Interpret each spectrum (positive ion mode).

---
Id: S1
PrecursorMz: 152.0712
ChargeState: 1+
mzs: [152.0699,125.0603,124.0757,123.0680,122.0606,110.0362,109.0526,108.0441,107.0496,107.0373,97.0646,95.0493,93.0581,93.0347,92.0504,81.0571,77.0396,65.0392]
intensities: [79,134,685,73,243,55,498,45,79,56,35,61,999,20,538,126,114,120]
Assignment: The ion is C8H10NO2+. Class: Benzene and substituted derivatives. RT = 1.1 min.
Peak formulas, by exact mass: 65.0392 C5H5+ (loss of C3H5NO2) | 77.0396 C6H5+ (loss of C2H5NO2) | 92.0504 C6H6N+ (loss of C2H4O2) | 95.0493 C6H7O+ (loss of C2H3NO) | 107.0496 C7H7O+ (loss of CH3NO) | 108.0441 C6H6NO+ (loss of C2H4O) | 122.0606 C7H8NO+ (loss of CH2O) | 124.0757 C7H10NO+ (loss of CO) | 125.0603 C7H9O2+ (loss of HCN) | 152.0699 precursor

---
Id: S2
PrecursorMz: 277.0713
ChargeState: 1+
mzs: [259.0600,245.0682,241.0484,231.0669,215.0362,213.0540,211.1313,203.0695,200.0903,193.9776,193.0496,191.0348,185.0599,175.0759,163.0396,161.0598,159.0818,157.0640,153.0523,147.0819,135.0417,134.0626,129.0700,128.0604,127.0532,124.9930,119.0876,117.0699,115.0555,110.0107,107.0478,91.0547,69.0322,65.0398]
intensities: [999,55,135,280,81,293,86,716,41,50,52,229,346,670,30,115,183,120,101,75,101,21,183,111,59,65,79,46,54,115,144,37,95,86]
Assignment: C14H13O6+; most likely C14H12O6 as [M+H]+. No structure assigned. RT = 0.8 min.
Peak formulas, by exact mass: 65.0398 C5H5+ | 69.0322 C4H5O+ | 107.0478 C7H7O+ (loss of C7H6O5) | 115.0555 C9H7+ (loss of C5H6O6) | 117.0699 C9H9+ (loss of C5H4O6) | 127.0532 C10H7+ (loss of C4H6O6) | 129.0700 C10H9+ (loss of C4H4O6) | 147.0819 C10H11O+ (loss of C4H2O5) | 157.0640 C11H9O+ (loss of C3H4O5) | 159.0818 C11H11O+ (loss of C3H2O5) | 161.0598 C10H9O2+ (loss of C4H4O4) | 175.0759 C11H11O2+ (loss of C3H2O4) | 185.0599 C12H9O2+ (loss of C2H4O4) | 191.0348 C10H7O4+ (loss of C4H6O2) | 193.0496 C10H9O4+ (loss of C4H4O2) | 203.0695 C12H11O3+ (loss of C2H2O3) | 213.0540 C13H9O3+ (loss of CH2O2 + H2O) | 231.0669 C13H11O4+ (loss of CH2O2) | 241.0484 C14H9O4+ (loss of 2 H2O) | 259.0600 C14H11O5+ (loss of H2O)

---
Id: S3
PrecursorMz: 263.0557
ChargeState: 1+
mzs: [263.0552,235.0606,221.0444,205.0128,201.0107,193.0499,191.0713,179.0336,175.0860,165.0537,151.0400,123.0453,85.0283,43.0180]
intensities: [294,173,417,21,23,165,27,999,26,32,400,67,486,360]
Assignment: C13H11O6+; most likely C13H10O6 as [M+H]+. No structure assigned. RT = 0.8 min.
Structure candidates for C13H10O6 [M+H]+, most likely first: 0.34 CC1=CC(=O)C(=Cc2c(O)cc(C)oc2=O)C(=O)O1 | 0.06 Erubescenschromone A, CC1=CC(=O)C2(COc3cc(O)c(O)cc3C2=O)O1 | 0.60 not listed
Peak formulas, by exact mass: 43.0180 C2H3O+ | 85.0283 C4H5O2+ (loss of C9H6O4) | 123.0453 C7H7O2+ (loss of C6H4O4) | 151.0400 C8H7O3+ (loss of C5H4O3) | 179.0336 C9H7O4+ (loss of C4H4O2) | 193.0499 C10H9O4+ (loss of C3H2O2) | 221.0444 C11H9O5+ (loss of C2H2O) | 235.0606 C12H11O5+ (loss of CO) | 263.0552 precursor

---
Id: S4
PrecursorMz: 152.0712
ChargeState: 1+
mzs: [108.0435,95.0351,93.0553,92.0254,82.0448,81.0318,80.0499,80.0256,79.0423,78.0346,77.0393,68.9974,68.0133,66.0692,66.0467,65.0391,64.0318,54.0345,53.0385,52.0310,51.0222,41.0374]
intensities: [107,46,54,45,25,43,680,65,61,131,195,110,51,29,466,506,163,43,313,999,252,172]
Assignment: The ion is C8H10NO2+. RT = 1.0 min.
Peak formulas, by exact mass: 41.0374 C3H5+ (loss of C5H5NO2) | 51.0222 C4H3+ (loss of C4H7NO2) | 53.0385 C4H5+ (loss of C4H5NO2) | 65.0391 C5H5+ (loss of C3H5NO2) | 68.0133 C3H2NO+ (loss of C5H8O) | 68.9974 C3HO2+ (loss of C5H9N) | 77.0393 C6H5+ (loss of C2H5NO2) | 78.0346 C5H4N+ (loss of C3H6O2) | 80.0499 C5H6N+ (loss of C3H4O2) | 81.0318 C5H5O+ (loss of C3H5NO) | 108.0435 C6H6NO+ (loss of C2H4O)

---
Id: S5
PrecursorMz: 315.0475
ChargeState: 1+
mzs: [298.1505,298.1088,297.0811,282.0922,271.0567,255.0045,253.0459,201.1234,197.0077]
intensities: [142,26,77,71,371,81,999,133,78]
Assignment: C14H12NaO7+; most likely C14H12O7 as [M+Na]+. No structure assigned. This ion alone may not settle the call. RT = 0.6 min.
Peak formulas, by exact mass: 197.0077 C8H5O6+ (loss of C6H7NaO) | 253.0459 C13H10NaO4+ (loss of CH2O3) | 271.0567 C13H12NaO5+ (loss of CO2)

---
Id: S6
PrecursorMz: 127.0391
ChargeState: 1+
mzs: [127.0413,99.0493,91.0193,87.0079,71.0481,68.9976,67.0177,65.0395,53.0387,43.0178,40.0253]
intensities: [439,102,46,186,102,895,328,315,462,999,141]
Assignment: The ion is C6H7O3+. Class: Pyrans. RT = 0.7 min.
Peak formulas, by exact mass: 43.0178 C2H3O+ (loss of C4H4O2) | 53.0387 C4H5+ (loss of C2H2O3) | 65.0395 C5H5+ (loss of CH2O3) | 67.0177 C4H3O+ (loss of C2H4O2) | 68.9976 C3HO2+ (loss of C3H6O) | 71.0481 C4H7O+ (loss of C2O2) | 87.0079 C3H3O3+ (loss of C3H4)

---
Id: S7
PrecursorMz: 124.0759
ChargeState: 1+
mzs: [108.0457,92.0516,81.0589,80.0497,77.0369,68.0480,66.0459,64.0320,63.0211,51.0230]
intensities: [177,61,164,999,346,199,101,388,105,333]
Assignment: [M+H]+ of C7H9NO. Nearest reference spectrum 4-Methoxyaniline, COc1ccc(N)cc1; the fit is partial, so an isomer is as likely. Alternative with the same formula: 5-Amino-2-methylphenol (Cc1ccc(N)cc1O). Possibly an in-source product of S1. RT = 1.0 min.
Peak formulas, by exact mass: 51.0230 C4H3+ (loss of C3H7NO) | 63.0211 C5H3+ (loss of C2H7NO) | 77.0369 C6H5+ (loss of CH5NO) | 80.0497 C5H6N+ (loss of C2H4O) | 108.0457 C6H6NO+ (loss of CH4)

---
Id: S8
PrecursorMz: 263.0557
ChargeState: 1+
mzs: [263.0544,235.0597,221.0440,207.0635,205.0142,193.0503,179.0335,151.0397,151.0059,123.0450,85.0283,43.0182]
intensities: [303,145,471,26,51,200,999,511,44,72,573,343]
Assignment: C13H11O6+; most likely C13H10O6 as [M+H]+. No structure assigned. RT = 0.9 min.
Structure candidates for C13H10O6 [M+H]+, most likely first: 0.34 CC1=CC(=O)C(=Cc2c(O)cc(C)oc2=O)C(=O)O1 | 0.06 Erubescenschromone A, CC1=CC(=O)C2(COc3cc(O)c(O)cc3C2=O)O1 | 0.60 not listed
Peak formulas, by exact mass: 43.0182 C2H3O+ | 85.0283 C4H5O2+ (loss of C9H6O4) | 123.0450 C7H7O2+ (loss of C6H4O4) | 151.0397 C8H7O3+ (loss of C5H4O3) | 179.0335 C9H7O4+ (loss of C4H4O2) | 193.0503 C10H9O4+ (loss of C3H2O2) | 221.0440 C11H9O5+ (loss of C2H2O) | 235.0597 C12H11O5+ (loss of CO) | 263.0544 precursor

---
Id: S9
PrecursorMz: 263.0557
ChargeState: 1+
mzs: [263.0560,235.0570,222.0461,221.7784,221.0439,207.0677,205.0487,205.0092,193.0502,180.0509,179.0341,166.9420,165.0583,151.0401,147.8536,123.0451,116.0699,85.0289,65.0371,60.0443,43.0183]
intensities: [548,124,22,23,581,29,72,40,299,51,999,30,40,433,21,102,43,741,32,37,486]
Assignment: C13H11O6+; most likely C13H10O6 as [M+H]+. No structure assigned. RT = 0.9 min.
Structure candidates for C13H10O6 [M+H]+, most likely first: 0.34 CC1=CC(=O)C(=Cc2c(O)cc(C)oc2=O)C(=O)O1 | 0.06 Erubescenschromone A, CC1=CC(=O)C2(COc3cc(O)c(O)cc3C2=O)O1 | 0.60 not listed
Peak formulas, by exact mass: 43.0183 C2H3O+ | 85.0289 C4H5O2+ (loss of C9H6O4) | 123.0451 C7H7O2+ (loss of C6H4O4) | 151.0401 C8H7O3+ (loss of C5H4O3) | 179.0341 C9H7O4+ (loss of C4H4O2) | 193.0502 C10H9O4+ (loss of C3H2O2) | 205.0487 C11H9O4+ (loss of C2H2O2) | 221.0439 C11H9O5+ (loss of C2H2O) | 235.0570 C12H11O5+ (loss of CO) | 263.0560 precursor

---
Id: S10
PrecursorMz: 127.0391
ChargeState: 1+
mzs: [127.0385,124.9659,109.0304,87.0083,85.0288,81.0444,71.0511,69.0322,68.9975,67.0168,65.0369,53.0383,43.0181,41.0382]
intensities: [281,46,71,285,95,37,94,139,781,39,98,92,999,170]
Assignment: The ion is C6H7O3+. Class: Pyrans. RT = 0.6 min.
Peak formulas, by exact mass: 41.0382 C3H5+ (loss of C3H2O3) | 43.0181 C2H3O+ (loss of C4H4O2) | 53.0383 C4H5+ (loss of C2H2O3) | 65.0369 C5H5+ (loss of CH2O3) | 68.9975 C3HO2+ (loss of C3H6O) | 69.0322 C4H5O+ (loss of C2H2O2) | 85.0288 C4H5O2+ (loss of C2H2O) | 87.0083 C3H3O3+ (loss of C3H4) | 127.0385 precursor

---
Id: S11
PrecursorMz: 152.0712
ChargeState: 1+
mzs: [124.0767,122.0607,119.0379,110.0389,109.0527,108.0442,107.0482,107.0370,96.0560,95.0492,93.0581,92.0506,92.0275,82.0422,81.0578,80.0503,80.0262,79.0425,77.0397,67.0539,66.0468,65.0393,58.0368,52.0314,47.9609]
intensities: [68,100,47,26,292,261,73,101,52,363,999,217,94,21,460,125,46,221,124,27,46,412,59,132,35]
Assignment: The ion is C8H10NO2+. Class: Benzene and substituted derivatives. RT = 1.1 min.
Peak formulas, by exact mass: 65.0393 C5H5+ (loss of C3H5NO2) | 77.0397 C6H5+ (loss of C2H5NO2) | 80.0503 C5H6N+ (loss of C3H4O2) | 92.0506 C6H6N+ (loss of C2H4O2) | 95.0492 C6H7O+ (loss of C2H3NO) | 107.0482 C7H7O+ (loss of CH3NO) | 108.0442 C6H6NO+ (loss of C2H4O) | 122.0607 C7H8NO+ (loss of CH2O) | 124.0767 C7H10NO+ (loss of CO)

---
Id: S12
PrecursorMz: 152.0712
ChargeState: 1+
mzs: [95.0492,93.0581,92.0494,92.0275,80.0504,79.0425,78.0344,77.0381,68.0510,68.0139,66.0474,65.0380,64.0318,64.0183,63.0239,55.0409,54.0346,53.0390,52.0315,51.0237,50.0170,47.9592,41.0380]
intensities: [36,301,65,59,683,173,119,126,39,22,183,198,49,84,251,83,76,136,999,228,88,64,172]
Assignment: C8H10NO2+; most likely C8H9NO2 as [M+H]+. No structure assigned. RT = 1.1 min.
Structure candidates for C8H9NO2 [M+H]+, most likely first: 0.28 N-(4-methoxyphenyl)formamide, COc1ccc(NC=O)cc1 | 0.05 2-amino-5-methoxybenzaldehyde, COc1ccc(N)c(C=O)c1 | 0.67 not listed
Peak formulas, by exact mass: 41.0380 C3H5+ (loss of C5H5NO2) | 51.0237 C4H3+ (loss of C4H7NO2) | 53.0390 C4H5+ (loss of C4H5NO2) | 63.0239 C5H3+ (loss of C3H7NO2) | 64.0183 C4H2N+ (loss of C4H8O2) | 65.0380 C5H5+ (loss of C3H5NO2) | 77.0381 C6H5+ (loss of C2H5NO2) | 78.0344 C5H4N+ (loss of C3H6O2) | 80.0504 C5H6N+ (loss of C3H4O2) | 92.0494 C6H6N+ (loss of C2H4O2)

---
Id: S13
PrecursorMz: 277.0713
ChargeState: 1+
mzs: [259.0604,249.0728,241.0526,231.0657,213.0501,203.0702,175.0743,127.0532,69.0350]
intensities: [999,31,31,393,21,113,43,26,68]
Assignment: C14H13O6+; most likely C14H12O6 as [M+H]+. No structure assigned. RT = 0.8 min.
Peak formulas, by exact mass: 69.0350 C4H5O+ | 175.0743 C11H11O2+ (loss of C3H2O4) | 203.0702 C12H11O3+ (loss of C2H2O3) | 231.0657 C13H11O4+ (loss of CH2O2) | 259.0604 C14H11O5+ (loss of H2O)

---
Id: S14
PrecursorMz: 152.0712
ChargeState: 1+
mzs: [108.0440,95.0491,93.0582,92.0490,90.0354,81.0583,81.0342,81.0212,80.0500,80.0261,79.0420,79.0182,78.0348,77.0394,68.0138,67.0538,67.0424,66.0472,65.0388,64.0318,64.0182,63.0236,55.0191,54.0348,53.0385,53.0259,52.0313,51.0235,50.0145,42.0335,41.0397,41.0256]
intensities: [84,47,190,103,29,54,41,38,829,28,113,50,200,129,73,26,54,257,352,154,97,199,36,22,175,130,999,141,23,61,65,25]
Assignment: The ion is C8H10NO2+. RT = 1.1 min.
Peak formulas, by exact mass: 41.0397 C3H5+ (loss of C5H5NO2) | 42.0335 C2H4N+ (loss of C6H6O2) | 51.0235 C4H3+ (loss of C4H7NO2) | 53.0385 C4H5+ (loss of C4H5NO2) | 63.0236 C5H3+ (loss of C3H7NO2) | 64.0182 C4H2N+ (loss of C4H8O2) | 65.0388 C5H5+ (loss of C3H5NO2) | 68.0138 C3H2NO+ (loss of C5H8O) | 77.0394 C6H5+ (loss of C2H5NO2) | 78.0348 C5H4N+ (loss of C3H6O2) | 79.0182 C5H3O+ (loss of C3H7NO) | 80.0500 C5H6N+ (loss of C3H4O2) | 81.0342 C5H5O+ (loss of C3H5NO) | 92.0490 C6H6N+ (loss of C2H4O2) | 95.0491 C6H7O+ (loss of C2H3NO) | 108.0440 C6H6NO+ (loss of C2H4O)

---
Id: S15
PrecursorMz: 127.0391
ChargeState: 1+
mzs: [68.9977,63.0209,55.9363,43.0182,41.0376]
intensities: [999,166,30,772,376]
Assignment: The ion is C6H7O3+. RT = 0.6 min.
Peak formulas, by exact mass: 41.0376 C3H5+ (loss of C3H2O3) | 43.0182 C2H3O+ (loss of C4H4O2) | 63.0209 C5H3+ (loss of CH2O2 + H2O) | 68.9977 C3HO2+ (loss of C3H6O)

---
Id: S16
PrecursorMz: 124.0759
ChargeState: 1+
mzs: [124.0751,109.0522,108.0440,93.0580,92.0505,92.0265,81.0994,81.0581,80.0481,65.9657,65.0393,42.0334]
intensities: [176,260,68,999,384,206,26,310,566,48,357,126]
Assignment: The ion is C7H10NO+. May be an in-source fragment. RT = 1.0 min.
Peak formulas, by exact mass: 42.0334 C2H4N+ (loss of C5H6O) | 65.0393 C5H5+ (loss of C2H5NO) | 80.0481 C5H6N+ (loss of C2H4O) | 92.0505 C6H6N+ (loss of CH4O) | 108.0440 C6H6NO+ (loss of CH4) | 124.0751 precursor

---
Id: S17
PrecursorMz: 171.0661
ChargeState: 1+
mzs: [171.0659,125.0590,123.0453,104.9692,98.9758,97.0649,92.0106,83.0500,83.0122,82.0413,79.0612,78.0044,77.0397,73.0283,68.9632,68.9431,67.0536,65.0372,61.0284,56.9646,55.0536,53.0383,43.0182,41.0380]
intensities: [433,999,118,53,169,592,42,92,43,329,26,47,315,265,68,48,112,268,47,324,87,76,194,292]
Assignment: C8H11O4+; most likely C8H10O4 as [M+H]+. No structure assigned. RT = 1.0 min.
Structure candidates for C8H10O4 [M+H]+, most likely first: 0.18 5-(hydroxymethyl)-4-methoxy-6-methylpyran-2-one, COc1cc(=O)oc(C)c1CO | 0.04 Pyrenocine R, COc1cc(=O)oc(CO)c1C | 0.04 5-hydroxy-4-methoxy-5-prop-1-en-2-ylfuran-2-one, C=C(C)C1(O)OC(=O)C=C1OC | 0.74 not listed
Peak formulas, by exact mass: 41.0380 C3H5+ (loss of C5H6O4) | 43.0182 C2H3O+ (loss of C6H8O3) | 53.0383 C4H5+ (loss of C4H6O4) | 55.0536 C4H7+ (loss of C4H4O4) | 61.0284 C2H5O2+ (loss of C6H6O2) | 65.0372 C5H5+ (loss of C3H6O4) | 67.0536 C5H7+ (loss of C3H4O4) | 73.0283 C3H5O2+ (loss of C5H6O2) | 77.0397 C6H5+ (loss of C2H6O4) | 83.0122 C4H3O2+ (loss of C4H8O2) | 83.0500 C5H7O+ (loss of C3H4O3) | 97.0649 C6H9O+ (loss of C2H2O3) | 123.0453 C7H7O2+ (loss of CH4O2) | 125.0590 C7H9O2+ (loss of CH2O2) | 171.0659 precursor

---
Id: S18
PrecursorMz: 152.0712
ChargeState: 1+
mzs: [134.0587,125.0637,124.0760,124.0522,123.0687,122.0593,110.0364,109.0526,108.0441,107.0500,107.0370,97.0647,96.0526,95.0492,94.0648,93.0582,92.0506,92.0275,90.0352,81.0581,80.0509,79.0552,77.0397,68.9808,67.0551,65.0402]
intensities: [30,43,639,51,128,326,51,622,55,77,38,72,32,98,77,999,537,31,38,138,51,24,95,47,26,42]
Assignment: The ion is C8H10NO2+. Class: Benzene and substituted derivatives. RT = 1.1 min.
Peak formulas, by exact mass: 65.0402 C5H5+ (loss of C3H5NO2) | 77.0397 C6H5+ (loss of C2H5NO2) | 80.0509 C5H6N+ (loss of C3H4O2) | 92.0506 C6H6N+ (loss of C2H4O2) | 94.0648 C6H8N+ (loss of C2H2O2) | 95.0492 C6H7O+ (loss of C2H3NO) | 97.0647 C6H9O+ (loss of C2HNO) | 107.0500 C7H7O+ (loss of CH3NO) | 108.0441 C6H6NO+ (loss of C2H4O) | 122.0593 C7H8NO+ (loss of CH2O) | 124.0760 C7H10NO+ (loss of CO)

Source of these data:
Organism or sample type: Penicillium manginii
Mass spectrometer: 6545 Q-TOF LC/MS
Sample metadata: extract: diluted in acetonitrile; time: 11 days; genotype: wild type; strain: 31230; medium: CY90
Study: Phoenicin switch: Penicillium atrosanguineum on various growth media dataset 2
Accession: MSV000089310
